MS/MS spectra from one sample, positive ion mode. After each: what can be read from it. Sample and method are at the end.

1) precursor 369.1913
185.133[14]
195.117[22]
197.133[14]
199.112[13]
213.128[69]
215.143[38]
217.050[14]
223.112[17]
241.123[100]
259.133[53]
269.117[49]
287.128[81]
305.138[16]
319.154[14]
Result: C19H29O7+; most likely C19H28O7 as [M+H]+. No structure assigned. (p = 0.98). Retention 489 s.
Peak formulas, by exact mass: m/z 185.133 C14H17+; m/z 195.117 C15H15+; m/z 197.133 C15H17+; m/z 199.112 C14H15O+; m/z 215.143 C15H19O+; m/z 223.112 C16H15O+; m/z 241.123 C16H17O2+; m/z 259.133 C16H19O3+; m/z 269.117 C17H17O3+; m/z 287.128 C17H19O4+ (C2H10O3 lost); m/z 305.138 C17H21O5+ (C2H8O2 lost); m/z 319.154 C18H23O5+ (CH6O2 lost)

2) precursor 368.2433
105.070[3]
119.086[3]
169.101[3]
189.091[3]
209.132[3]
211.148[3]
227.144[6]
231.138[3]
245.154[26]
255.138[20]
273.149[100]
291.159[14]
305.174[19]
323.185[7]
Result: C20H34NO5+; most likely C20H30O5 as [M+NH4]+. No structure assigned. (p = 0.94). Retention 485 s.
Peak formulas, by exact mass: m/z 255.138 C17H19O2+; m/z 273.149 C17H21O3+ (C3H13NO2 lost); m/z 291.159 C17H23O4+ (C3H11NO lost); m/z 305.174 C18H25O4+ (C2H9NO lost); m/z 323.185 C18H27O5+ (C2H7N lost)

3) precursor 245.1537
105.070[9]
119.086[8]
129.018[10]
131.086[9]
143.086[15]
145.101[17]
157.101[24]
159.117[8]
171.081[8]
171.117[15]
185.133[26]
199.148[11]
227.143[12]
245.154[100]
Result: Ion formula C16H21O2+; adduct and structure open. (p = 1.00) May be an in-source fragment of scan 2. Retention 488 s.
Peak formulas, by exact mass: m/z 105.070 C8H9+; m/z 119.086 C9H11+; m/z 131.086 C10H11+; m/z 143.086 C11H11+; m/z 145.101 C11H13+; m/z 157.101 C12H13+ (C4H8O2 lost); m/z 159.117 C12H15+ (C4H6O2 lost); m/z 171.081 C12H11O+ (C4H10O lost); m/z 171.117 C13H15+ (C3H6O2 lost); m/z 185.133 C14H17+ (C2H4O2 lost); m/z 199.148 C15H19+ (CH2O2 lost); m/z 227.143 C16H19O+ (H2O lost); m/z 245.154 C16H21O2+ (precursor)

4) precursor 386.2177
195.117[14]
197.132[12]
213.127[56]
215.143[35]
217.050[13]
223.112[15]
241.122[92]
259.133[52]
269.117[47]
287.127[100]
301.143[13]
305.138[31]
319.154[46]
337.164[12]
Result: C19H32NO7+; most likely C19H28O7 as [M+NH4]+. No structure assigned. (p = 0.99). Retention 487 s.
Peak formulas, by exact mass: m/z 195.117 C15H15+; m/z 197.132 C15H17+; m/z 223.112 C16H15O+; m/z 241.122 C16H17O2+; m/z 259.133 C16H19O3+; m/z 269.117 C17H17O3+; m/z 287.127 C17H19O4+ (C2H13NO3 lost); m/z 301.143 C18H21O4+ (CH11NO3 lost); m/z 305.138 C17H21O5+ (C2H11NO2 lost); m/z 319.154 C18H23O5+ (CH9NO2 lost); m/z 337.164 C18H25O6+ (CH7NO lost)

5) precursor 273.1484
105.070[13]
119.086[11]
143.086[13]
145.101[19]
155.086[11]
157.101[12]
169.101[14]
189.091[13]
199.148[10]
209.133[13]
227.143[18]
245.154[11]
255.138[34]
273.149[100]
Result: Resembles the [M+H-H2O]+ spectrum of parthenolide (C=C1C(=O)OC2C1CCC(C)=CCCC1(C)OC21, m/z 231.1380); the precursor differs by +C2H2O. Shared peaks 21, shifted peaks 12. Ion formula C17H21O3+. The scaffold is a hypothesis. May be an in-source fragment of scan 2. Retention 485 s.
Peak formulas, by exact mass: m/z 105.070 C8H9+; m/z 119.086 C9H11+; m/z 143.086 C11H11+; m/z 145.101 C11H13+; m/z 155.086 C12H11+; m/z 157.101 C12H13+; m/z 169.101 C13H13+; m/z 189.091 C12H13O2+ (C5H8O lost); m/z 227.143 C16H19O+ (CH2O2 lost); m/z 245.154 C16H21O2+ (CO lost); m/z 255.138 C17H19O2+ (H2O lost); m/z 273.149 C17H21O3+ (precursor)

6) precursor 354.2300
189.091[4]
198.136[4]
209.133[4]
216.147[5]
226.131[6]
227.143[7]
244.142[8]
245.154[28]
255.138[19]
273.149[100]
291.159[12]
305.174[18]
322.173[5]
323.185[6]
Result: C19H32NO5+; most likely C19H28O5 as [M+NH4]+. No structure assigned. (p = 0.90). Retention 486 s.
Peak formulas, by exact mass: m/z 209.133 C16H17+; m/z 227.143 C16H19O+; m/z 245.154 C16H21O2+; m/z 255.138 C17H19O2+ (C2H13NO3 lost); m/z 273.149 C17H21O3+ (C2H11NO2 lost); m/z 291.159 C17H23O4+ (C2H9NO lost); m/z 305.174 C18H25O4+ (CH7NO lost); m/z 323.185 C18H27O5+ (CH5N lost)

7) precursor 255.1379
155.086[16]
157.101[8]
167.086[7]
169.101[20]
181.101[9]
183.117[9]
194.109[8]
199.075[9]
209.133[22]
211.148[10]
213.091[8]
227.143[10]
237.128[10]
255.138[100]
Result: Ion formula C17H19O2+; adduct and structure open. (p = 1.00). Retention 484 s.
Peak formulas, by exact mass: m/z 155.086 C12H11+; m/z 157.101 C12H13+ (C5H6O2 lost); m/z 167.086 C13H11+ (C4H8O2 lost); m/z 169.101 C13H13+ (C4H6O2 lost); m/z 181.101 C14H13+ (C3H6O2 lost); m/z 183.117 C14H15+ (C3H4O2 lost); m/z 194.109 C15H14+•; m/z 199.075 C13H11O2+ (C4H8 lost); m/z 209.133 C16H17+ (CH2O2 lost); m/z 211.148 C16H19+ (CO2 lost); m/z 213.091 C14H13O2+ (C3H6 lost); m/z 227.143 C16H19O+ (CO lost); m/z 237.128 C17H17O+ (H2O lost); m/z 255.138 C17H19O2+ (precursor)

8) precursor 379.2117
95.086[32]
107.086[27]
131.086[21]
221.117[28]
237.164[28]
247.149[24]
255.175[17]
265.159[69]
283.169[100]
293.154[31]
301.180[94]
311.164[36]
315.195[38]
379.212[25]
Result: C21H31O6+; most likely C21H30O6 as [M+H]+. No structure assigned. (p = 0.87). Retention 487 s.
Peak formulas, by exact mass: m/z 95.086 C7H11+; m/z 107.086 C8H11+; m/z 131.086 C10H11+; m/z 221.117 C13H17O3+; m/z 237.164 C18H21+; m/z 247.149 C19H19+; m/z 255.175 C18H23O+; m/z 265.159 C19H21O+; m/z 283.169 C19H23O2+ (C2H8O4 lost); m/z 293.154 C20H21O2+ (CH10O4 lost); m/z 301.180 C19H25O3+ (C2H6O3 lost); m/z 311.164 C20H23O3+ (CH8O3 lost); m/z 315.195 C20H27O3+ (CH2O2 + H2O lost); m/z 379.212 C21H31O6+ (precursor)

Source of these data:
Source given for the study: environmental samples
Acquired on: Q Exactive
Study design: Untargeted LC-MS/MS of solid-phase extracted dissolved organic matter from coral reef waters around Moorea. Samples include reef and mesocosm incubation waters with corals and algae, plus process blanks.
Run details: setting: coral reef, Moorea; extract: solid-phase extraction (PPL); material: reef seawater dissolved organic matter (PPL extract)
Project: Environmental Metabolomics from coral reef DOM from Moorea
